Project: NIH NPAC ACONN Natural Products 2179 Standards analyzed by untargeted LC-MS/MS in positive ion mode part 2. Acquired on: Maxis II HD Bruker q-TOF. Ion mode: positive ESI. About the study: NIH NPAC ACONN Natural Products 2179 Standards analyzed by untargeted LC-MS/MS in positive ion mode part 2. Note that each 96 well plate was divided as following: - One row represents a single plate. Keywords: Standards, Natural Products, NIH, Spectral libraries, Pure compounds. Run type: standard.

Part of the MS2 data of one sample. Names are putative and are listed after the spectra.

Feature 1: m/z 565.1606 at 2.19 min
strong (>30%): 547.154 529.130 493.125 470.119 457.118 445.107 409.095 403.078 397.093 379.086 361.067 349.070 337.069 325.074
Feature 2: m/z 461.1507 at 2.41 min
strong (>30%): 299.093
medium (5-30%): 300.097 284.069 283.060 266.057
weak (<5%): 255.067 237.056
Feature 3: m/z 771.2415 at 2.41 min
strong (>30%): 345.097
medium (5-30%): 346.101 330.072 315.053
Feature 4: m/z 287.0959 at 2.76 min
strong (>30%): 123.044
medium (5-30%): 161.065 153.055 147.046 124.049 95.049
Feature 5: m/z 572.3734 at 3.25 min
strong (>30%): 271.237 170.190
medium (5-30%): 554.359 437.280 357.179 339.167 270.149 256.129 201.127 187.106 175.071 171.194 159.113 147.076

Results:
1 (565.1606): Likely formula C26H28O14 ([M+H]+, ion C26H29O14+).
Chance of each structure for C26H28O14 [M+H]+: Schaftoside, O=c1cc(-c2ccc(O)cc2)oc2c(C3OCC(O)C(O)C3O)c(O)c(C3OC(CO)C(O)C(O)C3O)c(O)c12: 0.30; Isoschaftoside, O=c1cc(-c2ccc(O)cc2)oc2c(C3OC(CO)C(O)C(O)C3O)c(O)c(C3OCC(O)C(O)C3O)c(O)c12: 0.12; O=c1c(C2OCC(O)C(O)C2O)c(-c2ccc(O)cc2)oc2cc(O)c(C3OC(CO)C(O)C(O)C3O)c(O)c12: 0.06; Apigenin 6-C-glucoside 8-C-arabinoside, O=c1cc(-c2ccc(O)cc2)oc2c(C3OC(CO)C(O)C3O)c(O)c(C3OC(CO)C(O)C(O)C3O)c(O)c12: 0.05; O=c1c(C2OCC(O)C(O)C2O)c(-c2ccc(O)cc2)oc2c(C3OC(CO)C(O)C(O)C3O)c(O)cc(O)c12: 0.04; not listed: 0.43
2 (461.1507): Likely formula C23H24O10 ([M+H]+, ion C23H25O10+). Class: Isoflavonoids. Estimated probability 0.92.
Chance of each structure for C23H24O10 [M+H]+: 6,4'-Dimethoxyisoflavone-7-glucoside, COc1ccc(-c2coc3cc(OC4OC(CO)C(O)C(O)C4O)c(OC)cc3c2=O)cc1: 0.10; not listed: 0.90
3 (771.2415): Likely formula C34H42O20 ([M+H]+, ion C34H43O20+). Estimated probability 0.98.
4 (287.0959): Likely formula C16H14O5 ([M+H]+, ion C16H15O5+). Estimated probability 0.97.
Chance of each structure for C16H14O5 [M+H]+: Melilitocarpan B, COc1ccc2c(c1O)OCC1c3ccc(O)cc3OC21: 0.13; Nissicarpin, COc1cc(O)c2c(c1)OC1c3ccc(O)cc3OCC21: 0.04; COc1cc(O)c2c(c1)OCC1c3ccc(O)cc3OC21: 0.03; not listed: 0.80
5 (572.3734): Likely formula C27H49N5O8 ([M+H]+, ion C27H50N5O8+). Estimated probability 0.93.
